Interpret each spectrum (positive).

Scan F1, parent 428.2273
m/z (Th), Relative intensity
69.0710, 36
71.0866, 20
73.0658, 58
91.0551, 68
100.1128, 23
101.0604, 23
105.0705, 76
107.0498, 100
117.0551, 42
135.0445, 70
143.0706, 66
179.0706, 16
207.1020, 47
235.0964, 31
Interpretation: Composition C21H34NO8+; not identified further. Estimated probability 0.98. It comes off at 12.0 min.
Assigned peaks: 69.0710: C5H9+; 71.0866: C5H11+; 73.0658: C4H9O+; 91.0551: C7H7+; 101.0604: C5H9O2+; 105.0705: C8H9+; 107.0498: C7H7O+; 117.0551: C5H9O3+; 135.0445: C8H7O2+; 179.0706: C10H11O3+; 207.1020: C12H15O3+; 235.0964: C13H15O4+ (loss of C8H19NO4)

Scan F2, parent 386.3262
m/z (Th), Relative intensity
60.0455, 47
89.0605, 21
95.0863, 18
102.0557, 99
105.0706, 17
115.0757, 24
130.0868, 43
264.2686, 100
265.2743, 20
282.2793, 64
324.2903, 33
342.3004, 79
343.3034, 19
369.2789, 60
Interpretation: Composition C22H44NO4+; not identified further. Estimated probability 1.00. It comes off at 12.0 min.
Assigned peaks: 60.0455: C2H6NO+; 95.0863: C7H11+; 102.0557: C4H8NO2+; 105.0706: C8H9+; 115.0757: C6H11O2+; 130.0868: C6H12NO2+; 264.2686: C18H34N+ (loss of C4H10O4); 282.2793: C18H36NO+ (loss of C4H8O3); 324.2903: C20H38NO2+ (loss of C2H6O2); 342.3004: C20H40NO3+ (loss of C2H4O)

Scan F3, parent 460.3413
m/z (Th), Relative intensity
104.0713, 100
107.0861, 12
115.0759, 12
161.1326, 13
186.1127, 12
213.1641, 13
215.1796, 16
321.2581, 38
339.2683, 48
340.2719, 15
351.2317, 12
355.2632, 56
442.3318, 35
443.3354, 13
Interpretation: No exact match. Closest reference: Ser-DCA, CC(CCC(=O)NC(CO)C(=O)O)C1CCC2C3CCC4CC(O)CCC4(C)C3CC(O)C12C ([M+H-H2O]+ 462.3214), shifted by -1.9793 (+CH2 -O). (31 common, 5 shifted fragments) That gives C28H46NO4+. The scaffold is a hypothesis. It comes off at 12.0 min.
Assigned peaks: 104.0713: C4H10NO2+; 107.0861: C8H11+; 161.1326: C12H17+; 186.1127: C9H16NO3+; 213.1641: C16H21+; 215.1796: C16H23+; 339.2683: C24H35O+ (loss of C4H11NO3); 442.3318: C28H44NO3+ (loss of H2O)

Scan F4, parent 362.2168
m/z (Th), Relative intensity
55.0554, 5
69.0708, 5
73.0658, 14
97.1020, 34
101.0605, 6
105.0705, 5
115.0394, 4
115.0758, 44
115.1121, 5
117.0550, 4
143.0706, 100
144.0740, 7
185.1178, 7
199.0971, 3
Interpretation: Ion C17H32NO7+, likely [M+NH4]+ of C17H28O7; structure open. Estimated probability 0.94. It comes off at 12.0 min.
Assigned peaks: 69.0708: C5H9+; 73.0658: C4H9O+; 97.1020: C7H13+; 101.0605: C5H9O2+; 105.0705: C8H9+; 115.0758: C6H11O2+; 115.1121: C7H15O+; 117.0550: C5H9O3+; 185.1178: C10H17O3+ (loss of C7H15NO4)

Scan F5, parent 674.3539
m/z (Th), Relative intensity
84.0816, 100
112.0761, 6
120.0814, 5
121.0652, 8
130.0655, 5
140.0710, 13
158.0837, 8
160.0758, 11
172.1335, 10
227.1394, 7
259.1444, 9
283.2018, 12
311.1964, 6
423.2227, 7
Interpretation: Ion C37H48N5O7+, likely [M+H]+ of C37H47N5O7; structure open. Class: Carboxylic acids and derivatives. Estimated probability 0.92. It comes off at 12.0 min.
Assigned peaks: 84.0816: C5H10N+; 112.0761: C6H10NO+; 120.0814: C8H10N+; 121.0652: C8H9O+; 130.0655: C9H8N+; 140.0710: C7H10NO2+; 160.0758: C10H10NO+; 172.1335: C9H18NO2+; 227.1394: C11H19N2O3+; 259.1444: C15H19N2O2+; 283.2018: C15H27N2O3+; 311.1964: C16H27N2O4+
Possible structures for C37H47N5O7 [M+H]+ (probability): COn1cc(CC2NC(=O)C(CCCCCC(=O)C(C)O)NC(=O)C3CCCCN3C(=O)C(Cc3ccccc3)NC2=O)c2ccccc21 (in silico) 21%; not listed 79%

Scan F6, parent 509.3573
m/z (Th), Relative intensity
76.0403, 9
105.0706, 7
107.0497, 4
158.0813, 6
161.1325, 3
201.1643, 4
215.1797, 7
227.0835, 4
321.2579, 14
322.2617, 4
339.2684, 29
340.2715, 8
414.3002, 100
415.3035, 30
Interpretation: Ion C28H49N2O6+, likely [M+NH4]+ of C28H45NO6; structure open. Estimated probability 0.96. It comes off at 12.1 min.
Assigned peaks: 76.0403: C2H6NO2+; 105.0706: C8H9+; 158.0813: C7H12NO3+; 215.1797: C16H23+; 414.3002: C26H40NO3+ (loss of C2H9NO3)
Possible structures for C28H45NO6 [M+NH4]+ (probability): CC(=O)OC1CCC2(C)C(C1)CC(O)C1C2CCC2(C)C(C(C)CCC(=O)NCC(=O)O)CCC12 (in silico) 10%; CC(=O)OC1CC2CC(O)CCC2(C)C2CCC3(C)C(C(C)CCC(=O)NCC(=O)O)CCC3C12 (in silico) 3%; not listed 87%

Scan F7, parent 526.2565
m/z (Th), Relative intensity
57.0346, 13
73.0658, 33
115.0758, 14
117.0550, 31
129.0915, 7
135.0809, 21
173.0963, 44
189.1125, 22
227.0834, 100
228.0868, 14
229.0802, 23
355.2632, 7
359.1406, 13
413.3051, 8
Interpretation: Ion C27H41ClNO7+, likely [M+NH4]+ of C27H37ClO7; structure open. Class: Benzene and substituted derivatives. Estimated probability 0.95. It comes off at 12.1 min.
Assigned peaks: 57.0346: C3H5O+; 73.0658: C4H9O+; 115.0758: C6H11O2+; 117.0550: C5H9O3+; 129.0915: C7H13O2+; 135.0809: C9H11O+; 173.0963: C12H13O+; 189.1125: C9H17O4+; 227.0834: C12H16ClO2+; 355.2632: C24H35O2+ (loss of C3H6ClNO5)

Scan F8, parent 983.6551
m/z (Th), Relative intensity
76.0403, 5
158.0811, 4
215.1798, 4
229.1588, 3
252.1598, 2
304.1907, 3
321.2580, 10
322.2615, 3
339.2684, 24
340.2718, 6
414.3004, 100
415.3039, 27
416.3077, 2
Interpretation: Composition C56H91N2O12+; not identified further. Class: Steroids and steroid derivatives. Estimated probability 0.93. It comes off at 12.1 min.
Assigned peaks: 76.0403: C2H6NO2+; 215.1798: C16H23+; 321.2580: C24H33+; 339.2684: C24H35O+; 414.3004: C26H40NO3+

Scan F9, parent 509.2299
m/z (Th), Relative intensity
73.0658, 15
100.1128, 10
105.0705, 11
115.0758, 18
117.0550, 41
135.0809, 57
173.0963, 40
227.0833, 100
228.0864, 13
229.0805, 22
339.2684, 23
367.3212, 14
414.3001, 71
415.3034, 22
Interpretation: Composition C27H38ClO7+; not identified further. Another ion of the same compound would help confirm this. Estimated probability 0.91. It comes off at 12.2 min.
Assigned peaks: 73.0658: C4H9O+; 105.0705: C8H9+; 115.0758: C6H11O2+; 117.0550: C5H9O3+; 135.0809: C9H11O+; 173.0963: C12H13O+; 227.0833: C12H16ClO2+; 339.2684: C24H35O+ (loss of C3H3ClO6)

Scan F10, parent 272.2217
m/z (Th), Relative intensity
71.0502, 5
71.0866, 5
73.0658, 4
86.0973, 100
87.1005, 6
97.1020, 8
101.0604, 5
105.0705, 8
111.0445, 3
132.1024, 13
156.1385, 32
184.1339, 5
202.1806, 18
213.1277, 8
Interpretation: Ion C15H30NO3+, likely [M+H]+ of C15H29NO3; structure open. Class: Carboxylic acids and derivatives. Estimated probability 1.00. It comes off at 12.3 min.
Assigned peaks: 71.0502: C4H7O+; 71.0866: C5H11+; 73.0658: C4H9O+ (loss of C11H21NO2); 86.0973: C5H12N+ (loss of C10H18O3); 97.1020: C7H13+ (loss of C8H17NO3); 101.0604: C5H9O2+ (loss of C10H21NO); 105.0705: C8H9+ (loss of C7H21NO3); 132.1024: C6H14NO2+ (loss of C9H16O); 156.1385: C9H18NO+ (loss of C6H12O2); 184.1339: C10H18NO2+ (loss of C5H12O); 202.1806: C11H24NO2+ (loss of C4H6O)

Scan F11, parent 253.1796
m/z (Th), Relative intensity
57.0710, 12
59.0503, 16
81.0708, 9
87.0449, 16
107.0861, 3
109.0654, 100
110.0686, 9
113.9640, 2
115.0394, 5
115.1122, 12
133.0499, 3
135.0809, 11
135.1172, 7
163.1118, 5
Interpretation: Ion C15H25O3+, likely [M+H]+ of C15H24O3; structure open. Estimated probability 0.96. It comes off at 12.3 min.
Assigned peaks: 57.0710: C4H9+ (loss of C11H16O3); 59.0503: C3H7O+ (loss of C12H18O2); 81.0708: C6H9+ (loss of C9H16O3); 87.0449: C4H7O2+ (loss of C11H18O); 109.0654: C7H9O+ (loss of C8H16O2); 115.0394: C5H7O3+ (loss of C10H18); 115.1122: C7H15O+ (loss of C8H10O2); 135.0809: C9H11O+ (loss of C6H14O2); 135.1172: C10H15+ (loss of C5H10O3); 163.1118: C11H15O+ (loss of C4H10O2)

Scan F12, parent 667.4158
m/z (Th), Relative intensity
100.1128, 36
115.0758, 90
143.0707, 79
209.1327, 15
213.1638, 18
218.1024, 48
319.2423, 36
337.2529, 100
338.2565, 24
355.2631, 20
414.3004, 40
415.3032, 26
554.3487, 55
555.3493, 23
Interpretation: Ion C35H59N2O10+, likely [M+NH4]+ of C35H55NO10; structure open. Class: Steroids and steroid derivatives. Estimated probability 0.94. It comes off at 12.3 min.
Assigned peaks: 100.1128: C6H14N+; 115.0758: C6H11O2+; 209.1327: C16H17+; 213.1638: C16H21+; 218.1024: C9H16NO5+; 319.2423: C24H31+; 337.2529: C24H33O+; 355.2631: C24H35O2+; 414.3004: C26H40NO3+; 554.3487: C33H48NO6+ (loss of C2H11NO4)

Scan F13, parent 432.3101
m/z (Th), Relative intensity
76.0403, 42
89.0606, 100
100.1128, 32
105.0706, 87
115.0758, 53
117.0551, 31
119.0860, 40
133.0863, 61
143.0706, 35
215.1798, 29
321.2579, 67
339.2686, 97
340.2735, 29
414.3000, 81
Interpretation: [M+H-H2O]+ of C26H43NO5: glycodeoxycholic acid, CC(CCC(=O)NCC(=O)O)C1CCC2C3CCC4CC(O)CCC4(C)C3CC(O)C12C, or an isomer much like it. Class: Steroids and steroid derivatives. Estimated probability 0.93. It comes off at 12.4 min.
Assigned peaks: 76.0403: C2H6NO2+; 100.1128: C6H14N+; 105.0706: C8H9+; 115.0758: C6H11O2+; 117.0551: C5H9O3+; 119.0860: C9H11+; 215.1798: C16H23+; 321.2579: C24H33+ (loss of C2H9NO4); 339.2686: C24H35O+ (loss of C2H7NO3); 414.3000: C26H40NO3+ (loss of H2O)
Possible structures for C26H43NO5 [M+H-H2O]+ (probability): glycodeoxycholic acid, CC(CCC(=O)NCC(=O)O)C1CCC2C3CCC4CC(O)CCC4(C)C3CC(O)C12C 45%; Glycoursodeoxycholic acid, CC(CCC(=O)NCC(=O)O)C1CCC2C3C(O)CC4CC(O)CCC4(C)C3CCC12C 7%; not listed 48%

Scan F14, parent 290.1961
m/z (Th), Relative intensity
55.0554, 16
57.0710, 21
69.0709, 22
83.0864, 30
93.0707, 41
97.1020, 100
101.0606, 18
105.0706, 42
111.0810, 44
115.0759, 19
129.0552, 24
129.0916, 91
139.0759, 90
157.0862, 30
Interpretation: Ion C14H28NO5+, likely [M+NH4]+ of C14H24O5; structure open. Estimated probability 0.98. It comes off at 12.4 min.
Assigned peaks: 55.0554: C4H7+; 69.0709: C5H9+; 83.0864: C6H11+; 93.0707: C7H9+ (loss of C7H19NO5); 97.1020: C7H13+ (loss of C7H15NO5); 101.0606: C5H9O2+ (loss of C9H19NO3); 105.0706: C8H9+ (loss of C6H19NO5); 111.0810: C7H11O+ (loss of C7H17NO4); 115.0759: C6H11O2+ (loss of C8H17NO3); 129.0552: C6H9O3+ (loss of C8H19NO2); 129.0916: C7H13O2+ (loss of C7H15NO3); 139.0759: C8H11O2+ (loss of C6H17NO3); 157.0862: C8H13O3+ (loss of C6H15NO2)

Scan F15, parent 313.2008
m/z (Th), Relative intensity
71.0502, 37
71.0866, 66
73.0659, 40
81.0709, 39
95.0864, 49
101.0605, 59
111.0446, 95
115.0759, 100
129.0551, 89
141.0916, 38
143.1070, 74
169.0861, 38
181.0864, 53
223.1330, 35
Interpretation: Composition C17H29O5+; not identified further. Estimated probability 0.96. It comes off at 12.4 min.
Assigned peaks: 71.0502: C4H7O+; 71.0866: C5H11+; 73.0659: C4H9O+; 81.0709: C6H9+; 95.0864: C7H11+; 101.0605: C5H9O2+; 111.0446: C6H7O2+; 115.0759: C6H11O2+ (loss of C11H18O3); 129.0551: C6H9O3+ (loss of C11H20O2); 141.0916: C8H13O2+ (loss of C9H16O3); 143.1070: C8H15O2+ (loss of C9H14O3); 169.0861: C9H13O3+ (loss of C8H16O2); 181.0864: C10H13O3+ (loss of C7H16O2); 223.1330: C13H19O3+ (loss of C4H10O2)

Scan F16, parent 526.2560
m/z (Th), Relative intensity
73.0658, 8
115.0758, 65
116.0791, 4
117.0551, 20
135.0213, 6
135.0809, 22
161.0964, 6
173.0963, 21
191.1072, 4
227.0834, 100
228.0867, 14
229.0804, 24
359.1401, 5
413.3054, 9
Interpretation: Ion C27H41ClNO7+, likely [M+NH4]+ of C27H37ClO7; structure open. Estimated probability 0.97. It comes off at 12.4 min.
Assigned peaks: 73.0658: C4H9O+; 115.0758: C6H11O2+; 117.0551: C5H9O3+; 135.0213: C5H8ClO2+; 135.0809: C9H11O+; 161.0964: C11H13O+; 173.0963: C12H13O+; 227.0834: C12H16ClO2+

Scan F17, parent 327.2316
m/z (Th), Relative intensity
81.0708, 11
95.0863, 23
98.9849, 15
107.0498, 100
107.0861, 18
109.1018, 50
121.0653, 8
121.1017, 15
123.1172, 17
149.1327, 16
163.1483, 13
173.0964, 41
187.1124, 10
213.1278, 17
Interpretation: Ion C22H31O2+, likely [M+H]+ of C22H30O2; structure open. Estimated probability 0.91. It comes off at 12.4 min.
Assigned peaks: 81.0708: C6H9+; 95.0863: C7H11+; 107.0498: C7H7O+; 107.0861: C8H11+; 109.1018: C8H13+; 121.0653: C8H9O+; 121.1017: C9H13+; 123.1172: C9H15+; 149.1327: C11H17+ (loss of C11H14O2); 163.1483: C12H19+ (loss of C10H12O2); 173.0964: C12H13O+ (loss of C10H18O); 187.1124: C13H15O+ (loss of C9H16O); 213.1278: C15H17O+ (loss of C7H14O)

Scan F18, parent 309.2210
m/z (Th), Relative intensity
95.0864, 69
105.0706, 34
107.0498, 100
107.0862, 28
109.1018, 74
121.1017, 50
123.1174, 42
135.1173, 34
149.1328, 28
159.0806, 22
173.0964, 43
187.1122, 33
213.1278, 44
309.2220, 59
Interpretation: Composition C22H29O+; not identified further. Estimated probability 0.93. It comes off at 12.4 min.
Assigned peaks: 95.0864: C7H11+; 105.0706: C8H9+; 107.0498: C7H7O+; 107.0862: C8H11+; 109.1018: C8H13+; 121.1017: C9H13+ (loss of C13H16O); 123.1174: C9H15+ (loss of C13H14O); 135.1173: C10H15+ (loss of C12H14O); 149.1328: C11H17+ (loss of C11H12O); 159.0806: C11H11O+ (loss of C11H18); 173.0964: C12H13O+ (loss of C10H16); 187.1122: C13H15O+ (loss of C9H14); 213.1278: C15H17O+ (loss of C7H12); 309.2220: precursor

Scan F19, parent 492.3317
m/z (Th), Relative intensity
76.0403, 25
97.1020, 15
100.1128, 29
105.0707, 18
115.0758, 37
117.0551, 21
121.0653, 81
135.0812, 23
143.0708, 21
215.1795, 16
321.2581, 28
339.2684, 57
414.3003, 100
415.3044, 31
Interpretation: Ion C28H46NO6+, likely [M+H]+ of C28H45NO6; structure open. Class: Steroids and steroid derivatives. Estimated probability 0.92. It comes off at 12.5 min.
Assigned peaks: 76.0403: C2H6NO2+; 97.1020: C7H13+; 100.1128: C6H14N+; 105.0707: C8H9+; 115.0758: C6H11O2+; 117.0551: C5H9O3+; 121.0653: C8H9O+; 135.0812: C9H11O+; 215.1795: C16H23+; 339.2684: C24H35O+ (loss of C4H11NO5); 414.3003: C26H40NO3+ (loss of C2H6O3)

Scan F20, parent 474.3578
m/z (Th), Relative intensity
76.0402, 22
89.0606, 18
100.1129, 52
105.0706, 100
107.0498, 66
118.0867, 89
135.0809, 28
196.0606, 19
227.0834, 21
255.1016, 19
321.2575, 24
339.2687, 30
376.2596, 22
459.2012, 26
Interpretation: Composition C29H48NO4+; not identified further. Estimated probability 0.90. It comes off at 12.6 min.
Assigned peaks: 76.0402: C2H6NO2+; 100.1129: C6H14N+; 105.0706: C8H9+; 107.0498: C7H7O+; 118.0867: C5H12NO2+; 135.0809: C9H11O+; 196.0606: C9H10NO4+; 255.1016: C16H15O3+; 339.2687: C24H35O+ (loss of C5H13NO3)

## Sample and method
Sample origin: Fusarium fujikuroi
Acquired on: Q Exactive
This injection: material: culture extract; treatment: unconditioned medium control; medium: high-nitrogen ICI medium (60 mM NH4NO3)
Data set: Fusarium
Keywords: Co-Culture 10% ICI 100% ICI
